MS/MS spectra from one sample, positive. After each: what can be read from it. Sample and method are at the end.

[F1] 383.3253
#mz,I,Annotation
330.284,0.038,
348.289,0.399,C22H38NO2+ (loss of H2O + NH3)
349.292,0.126,
365.315,1.000,C22H41N2O2+ (loss of H2O)
366.316,0.304,
367.313,0.041,
383.326,0.277,C22H43N2O3+ (precursor)
Interpretation: Ion C22H43N2O3+, likely [M+H]+ of C22H42N2O3; structure open. Estimated probability 0.94. RT = 5.2 min

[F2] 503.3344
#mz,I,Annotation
119.081,0.151,
121.099,0.238,
135.117,0.134,
142.024,0.810,C6H6O4+•
143.083,0.136,C11H11+
157.100,0.207,C12H13+
159.118,0.131,
161.132,0.131,C12H17+
173.130,0.224,
175.147,0.180,C13H19+
179.141,0.122,C12H19O+
189.123,0.119,
199.147,0.202,C15H19+
205.119,0.117,C13H17O2+
421.270,0.126,C28H37O3+ (loss of C2H10O3)
439.320,0.209,C29H43O3+ (loss of CH2O2 + H2O)
449.308,0.248,
450.310,0.144,C30H42O3+•
455.307,0.122,
457.845,0.122,
467.312,0.791,C30H43O4+ (loss of 2 H2O)
468.317,0.122,
469.265,0.122,
485.324,1.000,C30H45O5+ (loss of H2O)
486.337,0.250,
500.319,0.136,
501.260,0.139,
503.332,0.338,C30H47O6+ (precursor)
Interpretation: The ion is C30H47O6+. Estimated probability 0.96. RT = 5.2 min

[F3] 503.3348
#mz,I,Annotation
145.099,0.162,C11H13+
147.115,0.148,C11H15+
159.118,0.222,
162.132,0.133,
173.131,0.242,C13H17+
175.147,0.213,C13H19+
187.148,0.276,C14H19+
199.150,0.142,
201.161,0.241,C15H21+
217.156,0.188,C15H21O+
221.152,0.191,C14H21O2+
233.150,0.172,C15H21O2+
349.272,0.261,C22H37O3+ (loss of C8H10O3)
411.286,0.445,C27H39O3+ (loss of C3H8O3)
421.308,0.254,C29H41O2+ (loss of CH6O4)
439.321,0.510,
449.313,0.234,
451.316,0.268,
457.329,0.241,C29H45O4+ (loss of CH2O2)
467.314,0.594,C30H43O4+ (loss of 2 H2O)
469.330,0.382,
470.332,0.162,
485.323,1.000,C30H45O5+ (loss of H2O)
486.327,0.314,
487.337,0.727,
488.338,0.181,
501.318,0.154,
503.327,0.266,C30H47O6+ (precursor)
Interpretation: The ion is C30H47O6+. Estimated probability 1.00. RT = 5.6 min

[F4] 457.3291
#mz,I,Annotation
95.086,0.140,C7H11+
119.085,0.141,C9H11+
121.100,0.216,C9H13+
133.099,0.133,C10H13+
147.116,0.142,C11H15+
149.132,0.118,C11H17+
161.130,0.166,
173.128,0.138,
175.146,0.294,C13H19+
177.162,0.151,C13H21+
187.146,0.164,C14H19+
189.162,0.401,C14H21+
201.164,0.151,
203.177,0.325,C15H23+
205.158,0.132,C14H21O+
207.174,0.224,C14H23O+
233.153,0.339,C15H21O2+
263.164,0.101,
277.178,0.146,C17H25O3+ (loss of C12H20O)
291.194,0.311,C18H27O3+ (loss of C11H18O)
393.315,0.211,C28H41O+ (loss of CH2O2 + H2O)
411.319,0.257,
421.311,0.229,
427.317,0.389,C28H43O3+ (loss of CH2O)
439.318,1.000,C29H43O3+ (loss of H2O)
440.325,0.210,C29H44O3+•
455.349,0.196,
457.330,0.977,C29H45O4+ (precursor)
Interpretation: The ion is C29H45O4+. Estimated probability 1.00. RT = 5.8 min

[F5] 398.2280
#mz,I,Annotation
124.016,0.044,
155.003,0.032,
198.050,0.073,C5H13NO5P+
211.160,0.031,
216.059,0.051,
226.213,0.102,
257.209,1.000,C15H29O3+ (loss of C2H8NO4P)
258.209,0.107,
337.175,0.105,C15H30O6P+ (loss of C2H7NO)
380.217,0.272,C17H35NO6P+ (loss of H2O)
398.229,0.728,C17H37NO7P+ (precursor)
Interpretation: Level 3: LPE 12:0 | C17H36NO7P | [M+H]+. RT = 5.8 min

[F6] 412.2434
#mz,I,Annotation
103.047,0.031,
109.101,0.091,C8H13+
171.110,0.042,
187.109,0.031,
197.190,0.039,
214.029,0.030,
216.050,0.035,
271.187,0.046,C15H27O4+ (loss of C3H12NO3P)
271.225,1.000,C16H31O3+ (loss of C2H8NO4P)
272.224,0.168,
337.201,0.031,
394.237,0.058,
410.330,0.035,
410.408,0.048,
412.248,0.172,
Interpretation: [M+H]+ of LPE 13:0, C18H38NO7P (rule-based lipid annotation). RT = 6.1 min

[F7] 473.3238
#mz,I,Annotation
109.102,0.153,
119.082,0.117,
121.100,0.214,C9H13+
149.129,0.165,
159.116,0.154,C12H15+
163.146,0.257,C12H19+
171.112,0.102,
175.147,0.131,C13H19+
177.161,0.951,C13H21+
185.132,0.143,C14H17+
187.147,0.216,C14H19+
189.161,0.156,
203.176,0.215,
207.172,0.155,C14H23O+
221.185,0.144,
277.175,0.121,
299.250,0.141,
409.310,0.146,C28H41O2+ (loss of CH2O2 + H2O)
427.319,0.156,C28H43O3+ (loss of CH2O2)
435.326,0.109,
437.300,0.098,C29H41O3+ (loss of 2 H2O)
441.333,0.116,
453.334,0.650,
454.340,0.135,
455.313,1.000,C29H43O4+ (loss of H2O)
456.314,0.220,
471.344,0.707,
473.330,0.479,
Interpretation: The ion is C29H45O5+. Estimated probability 0.99. RT = 6.1 min

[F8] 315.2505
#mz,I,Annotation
79.055,0.053,C6H7+
81.069,0.297,C6H9+
93.069,0.082,C7H9+
95.085,0.282,C7H11+
97.101,0.077,C7H13+
107.085,0.087,C8H11+
109.100,0.325,C8H13+
119.086,0.060,
123.116,0.337,C9H15+ (loss of C9H20O4)
124.119,0.067,
127.111,0.060,C8H15O+ (loss of C10H20O3)
135.115,0.138,C10H15+ (loss of C8H20O4)
137.129,0.076,
147.114,0.087,
151.152,0.074,
155.108,0.058,
163.150,0.074,
165.125,0.060,
173.132,0.123,C13H17+ (loss of C5H18O4)
179.137,0.076,
223.177,0.060,
243.204,0.062,
261.217,0.269,C18H29O+ (loss of 3 H2O)
279.228,1.000,C18H31O2+ (loss of 2 H2O)
280.230,0.158,
297.241,0.372,C18H33O3+ (loss of H2O)
298.250,0.107,
315.250,0.130,C18H35O4+ (precursor)
Interpretation: The ion is C18H35O4+. Estimated probability 1.00. RT = 6.1 min

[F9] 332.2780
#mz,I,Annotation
81.072,0.098,
83.082,0.091,
95.085,0.131,C7H11+
109.101,0.199,C8H13+
123.116,0.131,C9H15+
135.114,0.057,
137.092,0.057,
137.130,0.110,C10H17+ (loss of C8H21NO4)
147.116,0.081,C11H15+ (loss of C7H23NO4)
151.147,0.091,C11H19+ (loss of C7H19NO4)
155.042,0.055,
155.105,0.217,C9H15O2+ (loss of C9H23NO2)
161.139,0.063,
173.112,0.104,
174.120,0.055,
189.124,0.063,
237.177,0.062,
243.207,0.072,
261.221,0.236,C18H29O+ (loss of H9NO3)
279.230,1.000,C18H31O2+ (loss of 2 H2O + NH3)
280.230,0.126,
297.241,0.835,C18H33O3+ (loss of H2O + NH3)
309.156,0.085,
315.248,0.097,C18H35O4+ (loss of NH3)
317.661,0.110,
318.164,0.070,
320.168,0.426,
320.670,0.109,
Interpretation: Ion C18H38NO4+, likely [M+NH4]+ of C18H34O4; structure open. Estimated probability 0.95. RT = 6.2 min

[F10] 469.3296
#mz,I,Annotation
95.085,0.129,C7H11+
107.086,0.076,
123.117,0.075,C9H15+
135.115,0.135,C10H15+
145.099,0.090,C11H13+
147.114,0.077,C11H15+
159.116,0.103,C12H15+
161.131,0.100,C12H17+
171.114,0.072,
189.163,0.104,C14H21+
197.132,0.079,C15H17+
201.158,0.087,
207.173,0.157,C14H23O+
243.136,0.093,C16H19O2+
249.149,0.069,
257.152,0.104,C17H21O2+
261.147,0.086,C16H21O3+
275.162,0.288,C17H23O3+ (loss of C13H22O)
289.175,0.074,
303.194,0.120,C19H27O3+ (loss of C11H18O)
405.313,0.068,C29H41O+ (loss of CH2O2 + H2O)
411.291,0.072,
423.324,0.176,C29H43O2+ (loss of CH2O2)
439.322,0.118,
451.320,0.543,C30H43O3+ (loss of H2O)
452.328,0.123,C30H44O3+•
466.287,0.087,
469.329,1.000,C30H45O4+ (precursor)
Interpretation: The ion is C30H45O4+. Estimated probability 0.99. RT = 6.2 min

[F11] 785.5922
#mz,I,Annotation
135.116,0.050,C10H15+
147.062,0.034,
147.117,0.032,
175.150,0.049,
247.166,0.035,
339.264,0.100,C24H35O+
340.269,0.041,
357.276,1.000,C24H37O2+
358.280,0.201,
375.287,0.601,C24H39O3+
376.290,0.155,
377.287,0.036,
501.317,0.032,
Interpretation: The ion is C48H81O8+. Class: Steroids and steroid derivatives. Estimated probability 1.00. RT = 6.2 min

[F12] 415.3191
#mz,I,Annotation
95.083,0.077,
97.103,0.100,
119.084,0.228,C9H11+
135.114,0.096,
140.995,0.067,
143.106,0.073,C8H15O2+
147.119,0.089,
149.128,0.114,
159.111,0.142,
161.130,0.161,C12H17+
171.116,0.102,C13H15+
213.167,0.089,
219.174,0.098,C15H23O+ (loss of C12H20O2)
241.192,0.085,C18H25+ (loss of C9H18O3)
255.206,0.187,
257.191,0.079,
277.217,0.091,
281.142,0.067,
289.208,0.091,
337.211,0.075,
373.223,0.073,
380.312,0.085,
395.282,0.069,
397.309,1.000,C27H41O2+ (loss of H2O)
398.307,0.083,
413.265,0.502,
413.328,0.222,
415.317,0.646,C27H43O3+ (precursor)
Interpretation: The ion is C27H43O3+. Estimated probability 1.00. RT = 6.3 min

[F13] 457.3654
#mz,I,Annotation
109.103,0.174,
119.083,0.161,
120.087,0.174,
123.117,0.190,C9H15+
133.099,0.209,C10H13+
135.113,0.161,
147.117,0.228,
159.115,0.203,C12H15+
161.131,0.308,C12H17+
173.128,0.185,
175.147,0.327,C13H19+
187.147,0.384,C14H19+
189.165,0.309,
191.180,0.225,
193.157,0.188,C13H21O+
201.161,0.233,C15H21+
205.157,0.356,C14H21O+
207.172,0.185,C14H23O+
215.182,0.169,
219.168,0.234,
233.187,0.448,C16H25O+
409.341,0.329,C29H45O+ (loss of CH4O2)
421.346,0.246,
422.346,0.196,
439.354,1.000,C30H47O2+ (loss of H2O)
440.354,0.153,
455.350,0.234,
457.365,0.930,C30H49O3+ (precursor)
Interpretation: The ion is C30H49O3+. Estimated probability 1.00. RT = 6.5 min

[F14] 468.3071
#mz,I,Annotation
124.998,0.046,C2H6O4P+
184.071,1.000,C5H15NO4P+
185.075,0.051,
468.307,0.667,C22H47NO7P+ (precursor)
Interpretation: The ion is C22H47NO7P+. Class: Glycerophospholipids. Estimated probability 1.00. RT = 6.5 min

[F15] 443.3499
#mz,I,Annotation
95.084,0.287,C7H11+
119.081,0.150,
121.100,0.143,C9H13+
133.100,0.185,C10H13+
149.134,0.128,
161.131,0.225,C12H17+
173.131,0.132,C13H17+
177.161,0.422,
189.159,0.139,
191.177,0.192,C14H23+
217.159,0.172,
231.171,0.128,C16H23O+
235.164,0.223,
249.179,0.245,
263.198,0.130,C17H27O2+ (loss of C12H20O)
299.256,0.417,C18H35O3+ (loss of C11H12)
300.258,0.863,
357.278,0.234,C24H37O2+ (loss of C5H10O)
395.330,0.185,C28H43O+ (loss of CH4O2)
407.326,0.382,C29H43O+ (loss of 2 H2O)
411.196,0.143,
413.341,0.300,C28H45O2+ (loss of CH2O)
425.338,1.000,C29H45O2+ (loss of H2O)
426.344,0.132,
441.277,0.135,
441.329,0.137,
441.764,0.141,
443.348,0.971,C29H47O3+ (precursor)
Interpretation: The ion is C29H47O3+. Estimated probability 0.99. RT = 6.7 min

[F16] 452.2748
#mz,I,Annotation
135.112,0.044,
289.215,0.060,C19H29O2+ (loss of C2H14NO5P)
311.257,1.000,C19H35O3+ (loss of C2H8NO4P)
312.258,0.199,
324.255,0.032,
452.275,0.146,C21H43NO7P+ (precursor)
Interpretation: Fragments are those of a lysophosphatidylethanolamine. Mass fits LPE 16:1, C21H42NO7P, as [M+H]+. RT = 6.8 min

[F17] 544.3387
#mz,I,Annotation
104.105,0.040,C5H14NO+
124.999,0.094,C2H6O4P+
184.071,1.000,C5H15NO4P+
185.075,0.042,
361.271,0.151,C23H37O3+ (loss of C5H14NO4P)
362.274,0.033,
542.321,0.085,
544.338,0.492,C28H51NO7P+ (precursor)
Interpretation: lysophosphatidylcholine; LPC 20:4; C28H50NO7P; [M+H]+. RT = 7.0 min

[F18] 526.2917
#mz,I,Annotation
93.068,0.031,
184.071,0.066,C5H15NO4P+
185.076,0.038,
186.077,0.060,
385.272,1.000,C25H37O3+ (loss of C2H8NO4P)
386.275,0.227,
387.283,0.039,
523.346,0.090,
526.293,0.260,C27H45NO7P+ (precursor)
Interpretation: The ion is C27H45NO7P+. Estimated probability 0.99. RT = 7.1 min

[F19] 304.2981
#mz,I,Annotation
91.054,0.111,C7H7+
92.058,0.011,
212.236,0.238,C14H30N+ (loss of C7H8)
213.240,0.024,
240.096,0.007,
302.298,0.018,
304.297,1.000,C21H38N+ (precursor)
Interpretation: Benzododecinium, CCCCCCCCCCCC[N+](C)(C)Cc1ccccc1 or a close isomer (C21H38N, [M]+). Estimated probability 0.96. RT = 7.2 min.
Candidates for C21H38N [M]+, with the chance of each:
  Benzododecinium, CCCCCCCCCCCC[N+](C)(C)Cc1ccccc1: 96%
  not listed: 4%

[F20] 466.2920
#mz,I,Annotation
86.096,0.113,C5H12N+
104.106,0.350,C5H14NO+
107.995,0.039,
124.996,0.115,
135.121,0.058,
155.007,0.062,
166.062,0.051,C5H13NO3P+
167.983,0.060,
181.024,0.056,C5H10O5P+
184.072,0.275,C5H15NO4P+
240.099,0.048,
273.054,0.040,
294.289,0.042,
299.257,0.197,C18H35O3+ (loss of C4H10NO4P)
325.272,1.000,C20H37O3+ (loss of C2H8NO4P)
326.274,0.170,
327.275,0.102,
379.300,0.043,
381.280,0.039,
405.233,0.076,
420.350,0.051,
448.278,0.365,C22H43NO6P+ (loss of H2O)
449.276,0.045,
463.273,0.067,
463.398,0.049,
464.244,0.094,
464.340,0.042,
466.292,0.928,C22H45NO7P+ (precursor)
Interpretation: The ion is C22H45NO7P+. Class: Glycerophospholipids. Estimated probability 1.00. RT = 7.3 min

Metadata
Organism or sample type: Mus musculus
Instrument: maXis
Preparation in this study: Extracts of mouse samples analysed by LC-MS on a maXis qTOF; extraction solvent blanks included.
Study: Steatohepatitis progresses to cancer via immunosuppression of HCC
Keywords: HCC, NAFLD, NASH
